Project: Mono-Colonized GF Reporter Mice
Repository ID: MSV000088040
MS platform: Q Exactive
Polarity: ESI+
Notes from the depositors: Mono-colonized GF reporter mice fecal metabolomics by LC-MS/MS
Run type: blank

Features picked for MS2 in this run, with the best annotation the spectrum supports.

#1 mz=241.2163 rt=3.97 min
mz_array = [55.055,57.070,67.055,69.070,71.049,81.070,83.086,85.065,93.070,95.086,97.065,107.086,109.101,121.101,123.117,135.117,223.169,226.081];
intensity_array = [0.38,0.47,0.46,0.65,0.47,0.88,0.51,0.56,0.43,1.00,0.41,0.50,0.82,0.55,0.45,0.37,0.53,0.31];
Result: Likely formula C15H28O2 ([M+H]+, ion C15H29O2+). Confidence 0.92.
Peaks: 55.055 C4H7+; 57.070 C4H9+; 67.055 C5H7+; 69.070 C5H9+; 71.049 C4H7O+; 81.070 C6H9+; 83.086 C6H11+; 85.065 C5H9O+; 93.070 C7H9+; 95.086 C7H11+; 97.065 C6H9O+; 107.086 C8H11+; 109.101 C8H13+; 123.117 C9H15+

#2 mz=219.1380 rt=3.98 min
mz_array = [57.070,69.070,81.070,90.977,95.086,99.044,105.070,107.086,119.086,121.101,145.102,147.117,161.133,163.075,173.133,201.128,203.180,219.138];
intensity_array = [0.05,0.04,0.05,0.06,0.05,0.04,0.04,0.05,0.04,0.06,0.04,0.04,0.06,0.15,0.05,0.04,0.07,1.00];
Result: Ion formula C14H19O2+; adduct and structure open. Confidence 0.99.
Peaks: 57.070 C4H9+; 69.070 C5H9+; 81.070 C6H9+; 95.086 C7H11+; 99.044 C5H7O2+; 105.070 C8H9+; 107.086 C8H11+; 119.086 C9H11+; 145.102 C11H13+; 147.117 C11H15+; 161.133 C12H17+; 163.075 C10H11O2+; 173.133 C13H17+; 201.128 C14H17O+; 219.138 C14H19O2+ (precursor)

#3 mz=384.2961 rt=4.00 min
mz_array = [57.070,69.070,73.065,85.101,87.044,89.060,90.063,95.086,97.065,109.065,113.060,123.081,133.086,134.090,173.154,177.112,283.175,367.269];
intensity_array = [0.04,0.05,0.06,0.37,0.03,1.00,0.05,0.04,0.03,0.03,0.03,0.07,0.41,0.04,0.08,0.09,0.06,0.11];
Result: Likely formula C18H38O7 ([M+NH4]+, ion C18H42NO7+). Confidence 0.99.
Peaks: 57.070 C4H9+; 69.070 C5H9+; 73.065 C4H9O+; 85.101 C6H13+; 89.060 C4H9O2+; 95.086 C7H11+; 123.081 C8H11O+; 133.086 C6H13O3+; 173.154 C10H21O2+; 177.112 C8H17O4+; 283.175 C12H27O7+; 367.269 C18H39O7+
Chance of each structure for C18H38O7 [M+NH4]+: 0.14 CCC(C)CCOCCOCCOCCOCCOCCOCCO; 0.05 CCCCCCOCCOCCOCCOCCOCCOCCO; 0.03 CC(C)CCCOCCOCCOCCOCCOCCOCCO (in silico); 0.78 something else

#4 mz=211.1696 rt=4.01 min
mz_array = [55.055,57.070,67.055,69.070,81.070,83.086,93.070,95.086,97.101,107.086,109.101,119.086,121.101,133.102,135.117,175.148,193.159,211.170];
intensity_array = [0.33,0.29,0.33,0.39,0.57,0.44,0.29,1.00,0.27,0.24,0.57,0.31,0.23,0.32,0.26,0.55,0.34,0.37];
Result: Ion formula C13H23O2+; adduct and structure open. Confidence 1.00.
Peaks: 55.055 C4H7+; 57.070 C4H9+; 67.055 C5H7+; 69.070 C5H9+; 81.070 C6H9+; 83.086 C6H11+; 93.070 C7H9+; 95.086 C7H11+; 97.101 C7H13+; 107.086 C8H11+; 109.101 C8H13+; 133.102 C10H13+; 135.117 C10H15+; 175.148 C13H19+; 193.159 C13H21O+; 211.170 C13H23O2+ (precursor)

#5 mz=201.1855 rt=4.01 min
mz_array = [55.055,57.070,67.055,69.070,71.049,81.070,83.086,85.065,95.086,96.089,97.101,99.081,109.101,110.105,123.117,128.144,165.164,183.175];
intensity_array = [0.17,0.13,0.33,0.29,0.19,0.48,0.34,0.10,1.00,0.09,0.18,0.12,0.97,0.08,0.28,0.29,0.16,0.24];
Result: Ion formula C12H25O2+; adduct and structure open. Confidence 1.00.
Peaks: 55.055 C4H7+; 57.070 C4H9+; 67.055 C5H7+; 69.070 C5H9+; 71.049 C4H7O+; 81.070 C6H9+; 83.086 C6H11+; 85.065 C5H9O+; 95.086 C7H11+; 97.101 C7H13+; 99.081 C6H11O+; 109.101 C8H13+; 123.117 C9H15+; 165.164 C12H21+; 183.175 C12H23O+

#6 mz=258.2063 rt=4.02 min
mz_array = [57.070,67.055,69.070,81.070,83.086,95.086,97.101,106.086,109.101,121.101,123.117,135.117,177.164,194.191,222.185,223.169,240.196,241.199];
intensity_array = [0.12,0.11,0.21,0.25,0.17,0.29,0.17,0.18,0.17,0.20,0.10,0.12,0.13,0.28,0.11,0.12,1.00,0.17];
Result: Likely formula C14H27NO3 ([M+H]+, ion C14H28NO3+). Confidence 0.95.
Peaks: 57.070 C4H9+; 67.055 C5H7+; 69.070 C5H9+; 81.070 C6H9+; 83.086 C6H11+; 95.086 C7H11+; 97.101 C7H13+; 106.086 C4H12NO2+; 109.101 C8H13+; 123.117 C9H15+; 135.117 C10H15+; 177.164 C13H21+; 194.191 C13H24N+; 222.185 C14H24NO+; 223.169 C14H23O2+; 240.196 C14H26NO2+
Chance of each structure for C14H27NO3 [M+H]+: 0.12 14-amino-14-oxotetradecanoic acid, NC(=O)CCCCCCCCCCCCC(=O)O (in silico); 0.06 14-amino-7-oxotetradecanoic acid, NCCCCCCCC(=O)CCCCCC(=O)O; 0.82 something else

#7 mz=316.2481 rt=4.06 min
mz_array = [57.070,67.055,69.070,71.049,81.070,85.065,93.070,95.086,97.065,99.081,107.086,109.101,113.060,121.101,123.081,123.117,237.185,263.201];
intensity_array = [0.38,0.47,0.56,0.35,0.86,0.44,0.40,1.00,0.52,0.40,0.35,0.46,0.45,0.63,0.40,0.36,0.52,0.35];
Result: Tentative composition C17H34NO4+. Confidence 0.89.
Peaks: 57.070 C4H9+; 67.055 C5H7+; 69.070 C5H9+; 71.049 C4H7O+; 81.070 C6H9+; 85.065 C5H9O+; 93.070 C7H9+; 95.086 C7H11+; 97.065 C6H9O+; 99.081 C6H11O+; 107.086 C8H11+; 109.101 C8H13+; 113.060 C6H9O2+; 123.081 C8H11O+; 123.117 C9H15+; 237.185 C15H25O2+; 263.201 C17H27O2+

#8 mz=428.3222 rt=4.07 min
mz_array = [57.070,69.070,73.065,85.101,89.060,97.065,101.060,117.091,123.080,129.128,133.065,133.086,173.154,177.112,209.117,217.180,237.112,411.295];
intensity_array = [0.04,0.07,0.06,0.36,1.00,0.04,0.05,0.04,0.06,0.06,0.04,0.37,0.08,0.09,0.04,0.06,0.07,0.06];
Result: Likely formula C20H42O8 ([M+NH4]+, ion C20H46NO8+). Likely class: Organooxygen compounds. Confidence 0.99.
Peaks: 57.070 C4H9+; 69.070 C5H9+; 73.065 C4H9O+; 85.101 C6H13+; 89.060 C4H9O2+; 101.060 C5H9O2+; 123.080 C8H11O+; 129.128 C8H17O+; 133.086 C6H13O3+; 173.154 C10H21O2+; 177.112 C8H17O4+; 217.180 C12H25O3+; 411.295 C20H43O8+

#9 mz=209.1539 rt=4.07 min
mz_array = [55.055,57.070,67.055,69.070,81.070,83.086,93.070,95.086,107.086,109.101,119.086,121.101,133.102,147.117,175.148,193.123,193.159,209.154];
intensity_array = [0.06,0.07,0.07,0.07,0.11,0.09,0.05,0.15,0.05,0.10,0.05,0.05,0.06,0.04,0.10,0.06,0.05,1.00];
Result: Likely formula C13H20O2 ([M+H]+, ion C13H21O2+). Confidence 0.88.
Peaks: 55.055 C4H7+; 57.070 C4H9+; 67.055 C5H7+; 69.070 C5H9+; 81.070 C6H9+; 83.086 C6H11+; 93.070 C7H9+; 95.086 C7H11+; 107.086 C8H11+; 109.101 C8H13+; 119.086 C9H11+; 133.102 C10H13+; 147.117 C11H15+; 193.123 C12H17O2+; 209.154 C13H21O2+ (precursor)

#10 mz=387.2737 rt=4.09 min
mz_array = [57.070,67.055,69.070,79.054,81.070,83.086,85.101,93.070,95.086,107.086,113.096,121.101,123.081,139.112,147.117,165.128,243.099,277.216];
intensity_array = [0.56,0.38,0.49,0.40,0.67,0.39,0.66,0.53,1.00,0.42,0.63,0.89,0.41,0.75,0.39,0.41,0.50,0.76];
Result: Ion formula C21H39O6+; adduct and structure open. Confidence 0.97.
Peaks: 57.070 C4H9+; 67.055 C5H7+; 69.070 C5H9+; 79.054 C6H7+; 81.070 C6H9+; 83.086 C6H11+; 85.101 C6H13+; 93.070 C7H9+; 95.086 C7H11+; 107.086 C8H11+; 113.096 C7H13O+; 123.081 C8H11O+; 139.112 C9H15O+; 147.117 C11H15+; 165.128 C11H17O+; 277.216 C18H29O2+

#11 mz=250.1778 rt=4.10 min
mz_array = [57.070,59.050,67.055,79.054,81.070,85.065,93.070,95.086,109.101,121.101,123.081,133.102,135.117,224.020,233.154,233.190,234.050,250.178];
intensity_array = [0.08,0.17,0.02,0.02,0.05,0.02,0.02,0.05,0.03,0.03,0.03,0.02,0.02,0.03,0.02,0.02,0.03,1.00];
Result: Ion formula C13H25NNaO2+; adduct and structure open. Another ion of the same compound would help confirm this. Confidence 0.98.
Peaks: 57.070 C4H9+; 59.050 C3H7O+; 67.055 C5H7+; 79.054 C6H7+; 81.070 C6H9+; 85.065 C5H9O+; 93.070 C7H9+; 95.086 C7H11+; 109.101 C8H13+; 123.081 C8H11O+; 133.102 C10H13+; 135.117 C10H15+; 250.178 C13H25NNaO2+ (precursor)

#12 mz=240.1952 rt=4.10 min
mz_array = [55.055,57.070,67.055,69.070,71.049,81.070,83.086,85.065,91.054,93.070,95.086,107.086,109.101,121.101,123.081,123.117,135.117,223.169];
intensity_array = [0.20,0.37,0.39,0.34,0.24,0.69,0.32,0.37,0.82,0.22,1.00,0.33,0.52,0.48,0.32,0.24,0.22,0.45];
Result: Ion formula C14H26NO2+; adduct and structure open. Confidence 0.99.
Peaks: 55.055 C4H7+; 57.070 C4H9+; 67.055 C5H7+; 69.070 C5H9+; 71.049 C4H7O+; 81.070 C6H9+; 83.086 C6H11+; 85.065 C5H9O+; 91.054 C7H7+; 93.070 C7H9+; 95.086 C7H11+; 107.086 C8H11+; 109.101 C8H13+; 123.081 C8H11O+; 123.117 C9H15+; 135.117 C10H15+; 223.169 C14H23O2+

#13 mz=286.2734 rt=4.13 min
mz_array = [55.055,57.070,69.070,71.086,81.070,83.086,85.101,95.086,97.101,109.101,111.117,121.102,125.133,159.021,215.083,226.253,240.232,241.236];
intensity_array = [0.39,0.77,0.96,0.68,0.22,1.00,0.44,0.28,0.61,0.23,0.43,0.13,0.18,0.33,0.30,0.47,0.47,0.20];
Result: Ion formula C17H36NO2+; adduct and structure open. Confidence 1.00.
Peaks: 55.055 C4H7+; 57.070 C4H9+; 69.070 C5H9+; 71.086 C5H11+; 81.070 C6H9+; 83.086 C6H11+; 85.101 C6H13+; 95.086 C7H11+; 97.101 C7H13+; 109.101 C8H13+; 111.117 C8H15+; 125.133 C9H17+; 226.253 C15H32N+; 240.232 C15H30NO+

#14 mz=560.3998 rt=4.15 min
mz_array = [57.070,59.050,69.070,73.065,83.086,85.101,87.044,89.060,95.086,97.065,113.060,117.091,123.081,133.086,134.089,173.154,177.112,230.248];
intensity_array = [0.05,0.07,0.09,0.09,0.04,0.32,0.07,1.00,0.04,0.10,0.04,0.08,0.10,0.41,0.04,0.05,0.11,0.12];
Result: Likely formula C26H54O11 ([M+NH4]+, ion C26H58NO11+). Confidence 0.94.
Peaks: 57.070 C4H9+; 59.050 C3H7O+; 69.070 C5H9+; 73.065 C4H9O+; 83.086 C6H11+; 85.101 C6H13+; 87.044 C4H7O2+; 89.060 C4H9O2+; 95.086 C7H11+; 97.065 C6H9O+; 113.060 C6H9O2+; 117.091 C6H13O2+; 123.081 C8H11O+; 133.086 C6H13O3+; 173.154 C10H21O2+; 177.112 C8H17O4+; 230.248 C14H32NO+
Chance of each structure for C26H54O11 [M+NH4]+: 0.52 CCCCCCOCCOCCOCCOCCOCCOCCOCCOCCOCCOCCO; 0.03 CCC(C)CCOCCOCCOCCOCCOCCOCCOCCOCCOCCOCCO (in silico); 0.45 something else

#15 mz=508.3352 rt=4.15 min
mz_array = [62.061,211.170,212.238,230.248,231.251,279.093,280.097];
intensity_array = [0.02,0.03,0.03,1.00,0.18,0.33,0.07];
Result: No confident match or formula.

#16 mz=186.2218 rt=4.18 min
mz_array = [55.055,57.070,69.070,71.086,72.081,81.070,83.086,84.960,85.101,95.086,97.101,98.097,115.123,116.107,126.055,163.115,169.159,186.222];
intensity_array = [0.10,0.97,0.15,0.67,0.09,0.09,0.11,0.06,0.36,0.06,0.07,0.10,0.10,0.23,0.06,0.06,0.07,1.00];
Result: Ion formula C12H28N+; adduct and structure open. Confidence 1.00.
Peaks: 55.055 C4H7+; 57.070 C4H9+; 69.070 C5H9+; 71.086 C5H11+; 72.081 C4H10N+; 83.086 C6H11+; 85.101 C6H13+; 97.101 C7H13+; 186.222 C12H28N+ (precursor)

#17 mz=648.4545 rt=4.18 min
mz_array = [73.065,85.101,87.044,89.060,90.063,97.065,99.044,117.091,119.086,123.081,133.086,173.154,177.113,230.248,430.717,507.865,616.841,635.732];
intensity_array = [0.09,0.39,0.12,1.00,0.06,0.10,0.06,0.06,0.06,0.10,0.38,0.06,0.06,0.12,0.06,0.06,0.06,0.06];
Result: Likely formula C30H62O13 ([M+NH4]+, ion C30H66NO13+). Confidence 0.92.
Peaks: 73.065 C4H9O+; 85.101 C6H13+; 87.044 C4H7O2+; 89.060 C4H9O2+; 97.065 C6H9O+; 99.044 C5H7O2+; 117.091 C6H13O2+; 119.086 C9H11+; 123.081 C8H11O+; 133.086 C6H13O3+; 173.154 C10H21O2+; 177.113 C8H17O4+; 230.248 C14H32NO+
Chance of each structure for C30H62O13 [M+NH4]+: 0.53 CCCCCCOCCOCCOCCOCCOCCOCCOCCOCCOCCOCCOCCOCCO; 0.03 CCC(C)CCOCCOCCOCCOCCOCCOCCOCCOCCOCCOCCOCCOCCO (in silico); 0.44 something else

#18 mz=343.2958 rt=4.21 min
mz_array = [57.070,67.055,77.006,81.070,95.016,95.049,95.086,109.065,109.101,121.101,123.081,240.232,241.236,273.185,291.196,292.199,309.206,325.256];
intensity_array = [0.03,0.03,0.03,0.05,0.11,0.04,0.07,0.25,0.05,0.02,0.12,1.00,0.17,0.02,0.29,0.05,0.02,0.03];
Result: Ion formula C19H39N2O3+; adduct and structure open. Confidence 1.00.
Peaks: 81.070 C6H9+; 95.049 C6H7O+; 95.086 C7H11+; 109.065 C7H9O+; 109.101 C8H13+; 123.081 C8H11O+; 240.232 C15H30NO+

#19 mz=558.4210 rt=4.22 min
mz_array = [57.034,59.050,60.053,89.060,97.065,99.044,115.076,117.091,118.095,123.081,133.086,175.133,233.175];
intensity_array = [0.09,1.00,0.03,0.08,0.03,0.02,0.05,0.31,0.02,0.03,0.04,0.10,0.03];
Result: [M+NH4]+ of C27H56O10: PPG (9), CC(O)COC(C)COC(C)COC(C)COC(C)COC(C)COC(C)COC(C)COC(C)CO. Likely class: Organooxygen compounds. Confidence 0.95.
Peaks: 57.034 C3H5O+; 59.050 C3H7O+; 89.060 C4H9O2+; 115.076 C6H11O2+; 117.091 C6H13O2+; 133.086 C6H13O3+; 175.133 C9H19O3+
Chance of each structure for C27H56O10 [M+NH4]+: 0.95 PPG (9), CC(O)COC(C)COC(C)COC(C)COC(C)COC(C)COC(C)COC(C)COC(C)CO; 0.05 something else

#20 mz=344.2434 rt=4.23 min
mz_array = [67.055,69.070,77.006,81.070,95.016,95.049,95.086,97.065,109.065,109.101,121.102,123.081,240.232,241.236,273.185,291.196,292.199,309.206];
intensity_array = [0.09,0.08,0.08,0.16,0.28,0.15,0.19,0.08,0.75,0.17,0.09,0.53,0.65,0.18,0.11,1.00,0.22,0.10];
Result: Ion formula C18H34NO5+; adduct and structure open. Confidence 0.94.
Peaks: 67.055 C5H7+; 69.070 C5H9+; 81.070 C6H9+; 95.049 C6H7O+; 95.086 C7H11+; 97.065 C6H9O+; 109.065 C7H9O+; 109.101 C8H13+; 123.081 C8H11O+; 240.232 C15H30NO+; 273.185 C18H25O2+; 291.196 C18H27O3+; 309.206 C18H29O4+
